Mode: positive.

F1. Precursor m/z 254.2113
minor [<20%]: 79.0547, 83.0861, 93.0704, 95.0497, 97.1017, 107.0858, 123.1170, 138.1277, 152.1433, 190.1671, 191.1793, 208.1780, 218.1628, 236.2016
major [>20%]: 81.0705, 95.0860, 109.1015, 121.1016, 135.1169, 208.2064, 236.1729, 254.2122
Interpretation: Assigned ions: 208.2064 C14H26N+, 109.1015 C8H13+, 95.0860 C7H11+, 81.0705 C6H9+. Composition C15H28NO2+; not identified further. Elutes at 8.8 min.

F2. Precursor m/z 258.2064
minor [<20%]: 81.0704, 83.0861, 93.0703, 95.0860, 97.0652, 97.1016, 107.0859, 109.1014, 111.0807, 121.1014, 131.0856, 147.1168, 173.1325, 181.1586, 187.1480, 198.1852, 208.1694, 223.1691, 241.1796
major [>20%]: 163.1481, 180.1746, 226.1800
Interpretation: Main product ions: 226.1800 C13H24NO2+, 180.1746 C12H22N+. Composition C14H28NO3+; not identified further. Elutes at 9.0 min.

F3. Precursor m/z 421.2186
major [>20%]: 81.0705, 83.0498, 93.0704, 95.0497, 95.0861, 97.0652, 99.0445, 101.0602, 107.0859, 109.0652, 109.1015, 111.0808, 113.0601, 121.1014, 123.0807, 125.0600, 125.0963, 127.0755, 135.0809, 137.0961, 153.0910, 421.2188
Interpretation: Main product ions: 99.0445 C5H7O2+, 81.0705 C6H9+. Best formula C21H34O7 as [M+Na]+; not identified further. Elutes at 8.7 min.

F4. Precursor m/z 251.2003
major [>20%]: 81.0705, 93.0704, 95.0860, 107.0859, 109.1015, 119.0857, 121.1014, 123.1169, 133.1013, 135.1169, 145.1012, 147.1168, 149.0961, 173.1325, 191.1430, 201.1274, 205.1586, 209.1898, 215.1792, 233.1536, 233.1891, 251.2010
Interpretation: Fragments: 109.1015 C8H13+, 107.0859 C8H11+, 95.0860 C7H11+, 81.0705 C6H9+. Composition C16H27O2+; not identified further. Elutes at 8.8 min.

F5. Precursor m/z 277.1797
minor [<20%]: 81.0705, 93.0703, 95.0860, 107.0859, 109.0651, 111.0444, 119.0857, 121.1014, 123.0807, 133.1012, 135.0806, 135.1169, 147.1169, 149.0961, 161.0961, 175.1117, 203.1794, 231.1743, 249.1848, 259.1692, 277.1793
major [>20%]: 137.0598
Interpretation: Fragments: 231.1743 C16H23O+, 137.0598 C8H9O2+, 111.0444 C6H7O2+, 81.0705 C6H9+. Composition C17H25O3+; not identified further. Elutes at 8.9 min.

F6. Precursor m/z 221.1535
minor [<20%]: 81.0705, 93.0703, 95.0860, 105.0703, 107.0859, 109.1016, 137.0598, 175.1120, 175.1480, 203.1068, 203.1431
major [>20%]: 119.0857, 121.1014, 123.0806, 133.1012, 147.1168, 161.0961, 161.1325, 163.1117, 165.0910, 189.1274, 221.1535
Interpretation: Main product ions: 163.1117 C11H15O+, 147.1168 C11H15+. Composition C14H21O2+; not identified further. Elutes at 8.9 min.

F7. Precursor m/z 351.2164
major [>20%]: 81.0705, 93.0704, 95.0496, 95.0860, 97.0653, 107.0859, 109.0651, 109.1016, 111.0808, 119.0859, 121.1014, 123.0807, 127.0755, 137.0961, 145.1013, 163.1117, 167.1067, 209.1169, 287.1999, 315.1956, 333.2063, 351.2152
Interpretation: Unassigned. Elutes at 8.8 min.

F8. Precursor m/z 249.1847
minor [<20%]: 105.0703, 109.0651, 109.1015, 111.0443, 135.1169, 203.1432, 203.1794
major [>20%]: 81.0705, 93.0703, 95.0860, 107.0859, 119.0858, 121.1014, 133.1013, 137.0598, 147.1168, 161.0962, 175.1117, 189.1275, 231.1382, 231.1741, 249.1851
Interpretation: Main product ions: 231.1741 C16H23O+, 137.0598 C8H9O2+, 95.0860 C7H11+, 81.0705 C6H9+. Composition C16H25O2+; not identified further. Elutes at 8.8 min.

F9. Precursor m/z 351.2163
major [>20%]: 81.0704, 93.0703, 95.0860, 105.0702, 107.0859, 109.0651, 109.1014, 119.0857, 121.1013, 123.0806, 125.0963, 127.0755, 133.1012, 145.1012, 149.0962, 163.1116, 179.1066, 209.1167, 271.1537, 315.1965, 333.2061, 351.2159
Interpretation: Fragments: 333.2061 C20H29O4+, 209.1167 C12H17O3+, 127.0755 C7H11O2+, 109.0651 C7H9O+, 107.0859 C8H11+, 95.0860 C7H11+. Composition C20H31O5+; not identified further. Elutes at 9.0 min.

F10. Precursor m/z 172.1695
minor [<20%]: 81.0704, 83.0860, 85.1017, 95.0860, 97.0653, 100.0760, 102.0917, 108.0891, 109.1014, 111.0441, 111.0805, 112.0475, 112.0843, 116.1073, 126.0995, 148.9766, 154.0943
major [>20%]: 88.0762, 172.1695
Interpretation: Main product ions: 102.0917 C5H12NO+, 88.0762 C4H10NO+. Likely formula C10H21NO ([M+H]+, ion C10H22NO+). Elutes at 9.0 min.
Chance of each structure for C10H21NO [M+H]+: Decanamide, CCCCCCCCCC(N)=O (20%); none of these (80%)

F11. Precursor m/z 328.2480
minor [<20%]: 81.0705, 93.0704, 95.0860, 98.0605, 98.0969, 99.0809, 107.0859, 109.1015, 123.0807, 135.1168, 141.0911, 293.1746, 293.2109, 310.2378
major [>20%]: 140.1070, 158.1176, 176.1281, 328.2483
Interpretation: Fragment formulas: 176.1281 C8H18NO3+, 158.1176 C8H16NO2+, 140.1070 C8H14NO+. Level 3: C18H33NO4 | [M+H]+ | CC(C)CC1NC(=O)CCCCCCCC(C)OC(=O)CC1O or isomer. Elutes at 8.8 min.

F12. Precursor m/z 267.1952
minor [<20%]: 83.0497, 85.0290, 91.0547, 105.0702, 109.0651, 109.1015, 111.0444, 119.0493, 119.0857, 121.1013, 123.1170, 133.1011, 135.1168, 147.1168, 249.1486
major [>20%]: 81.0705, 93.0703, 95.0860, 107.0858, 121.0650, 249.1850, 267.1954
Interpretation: Fragments: 249.1850 C16H25O2+, 121.0650 C8H9O+, 93.0703 C7H9+. Composition C16H27O3+; not identified further. Elutes at 8.9 min.

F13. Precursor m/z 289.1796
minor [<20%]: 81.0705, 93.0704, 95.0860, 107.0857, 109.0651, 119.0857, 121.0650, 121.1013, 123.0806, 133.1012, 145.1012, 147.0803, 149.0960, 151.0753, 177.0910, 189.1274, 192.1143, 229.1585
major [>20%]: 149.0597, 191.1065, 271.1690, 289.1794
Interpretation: Fragment formulas: 271.1690 C18H23O2+, 191.1065 C12H15O2+, 149.0597 C9H9O2+. Composition C18H25O3+; not identified further. Elutes at 8.9 min.

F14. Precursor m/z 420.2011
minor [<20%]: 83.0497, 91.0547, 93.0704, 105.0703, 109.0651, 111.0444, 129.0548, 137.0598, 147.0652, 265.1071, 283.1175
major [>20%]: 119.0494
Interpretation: Assigned ions: 283.1175 C14H19O6+, 265.1071 C14H17O5+, 147.0652 C6H11O4+, 119.0494 C8H7O+. Likely formula C22H26O7 ([M+NH4]+, ion C22H30NO7+). Elutes at 8.8 min.

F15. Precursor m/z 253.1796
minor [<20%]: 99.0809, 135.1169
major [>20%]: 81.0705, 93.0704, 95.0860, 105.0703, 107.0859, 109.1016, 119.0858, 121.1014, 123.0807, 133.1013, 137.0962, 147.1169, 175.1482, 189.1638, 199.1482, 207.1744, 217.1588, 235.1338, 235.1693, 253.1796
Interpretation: Likely formula C15H24O3 ([M+H]+, ion C15H25O3+). Elutes at 8.8 min.

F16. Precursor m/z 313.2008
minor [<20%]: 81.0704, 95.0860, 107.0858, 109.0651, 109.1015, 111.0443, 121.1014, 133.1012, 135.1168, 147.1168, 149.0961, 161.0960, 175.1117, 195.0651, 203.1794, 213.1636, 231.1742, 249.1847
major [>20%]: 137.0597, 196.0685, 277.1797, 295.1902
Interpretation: Composition C17H29O5+; not identified further. Elutes at 8.8 min.

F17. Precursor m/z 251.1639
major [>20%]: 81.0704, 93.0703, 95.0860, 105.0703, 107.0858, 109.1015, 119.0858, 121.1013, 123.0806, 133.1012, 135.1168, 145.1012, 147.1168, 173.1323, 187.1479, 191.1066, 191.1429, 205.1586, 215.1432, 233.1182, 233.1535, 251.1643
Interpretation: Fragments: 233.1535 C15H21O2+, 95.0860 C7H11+, 81.0704 C6H9+. Composition C15H23O3+; not identified further. Elutes at 8.9 min.

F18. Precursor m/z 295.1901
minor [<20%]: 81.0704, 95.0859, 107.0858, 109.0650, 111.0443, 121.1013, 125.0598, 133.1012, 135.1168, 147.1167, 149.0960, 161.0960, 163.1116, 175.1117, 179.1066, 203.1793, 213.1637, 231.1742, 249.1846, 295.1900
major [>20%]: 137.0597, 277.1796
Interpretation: Peaks explained: 277.1796 C17H25O3+, 249.1846 C16H25O2+, 231.1742 C16H23O+, 137.0597 C8H9O2+, 111.0443 C6H7O2+, 81.0704 C6H9+. Composition C17H27O4+; not identified further. Elutes at 8.8 min.

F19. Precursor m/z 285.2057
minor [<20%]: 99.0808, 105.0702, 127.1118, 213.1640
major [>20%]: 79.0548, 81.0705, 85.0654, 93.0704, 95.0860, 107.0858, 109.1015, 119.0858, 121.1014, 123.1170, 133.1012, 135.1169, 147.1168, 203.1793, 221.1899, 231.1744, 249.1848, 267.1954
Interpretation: Peaks explained: 267.1954 C16H27O3+, 249.1848 C16H25O2+, 123.1170 C9H15+, 107.0858 C8H11+, 95.0860 C7H11+, 81.0705 C6H9+. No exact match. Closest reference: FA 18:2;O3 ([M+H-H2O]+ 311.2217), shifted by -26.0157 (-C2H2). Ion formula C16H29O4+. The formula is firmer than the structure. Elutes at 8.9 min.

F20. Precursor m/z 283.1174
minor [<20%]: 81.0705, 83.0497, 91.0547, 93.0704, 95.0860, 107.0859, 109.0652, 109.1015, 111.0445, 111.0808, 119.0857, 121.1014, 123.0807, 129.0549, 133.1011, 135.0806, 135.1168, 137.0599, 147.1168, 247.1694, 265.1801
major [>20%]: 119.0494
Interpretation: Assigned ions: 119.0494 C8H7O+, 109.1015 C8H13+. Composition C14H19O6+; not identified further. Elutes at 8.8 min.

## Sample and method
Organism listed for the study: Lingulodinium
MS platform: Q Exactive
Preparation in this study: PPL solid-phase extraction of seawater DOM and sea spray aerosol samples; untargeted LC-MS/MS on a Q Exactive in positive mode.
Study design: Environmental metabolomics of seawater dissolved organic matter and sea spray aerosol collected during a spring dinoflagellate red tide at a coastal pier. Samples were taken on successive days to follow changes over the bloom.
Setting: coastal pier, red tide bloom
Method: positive mode
Material: sea spray aerosol (PPL extracted)
Dataset: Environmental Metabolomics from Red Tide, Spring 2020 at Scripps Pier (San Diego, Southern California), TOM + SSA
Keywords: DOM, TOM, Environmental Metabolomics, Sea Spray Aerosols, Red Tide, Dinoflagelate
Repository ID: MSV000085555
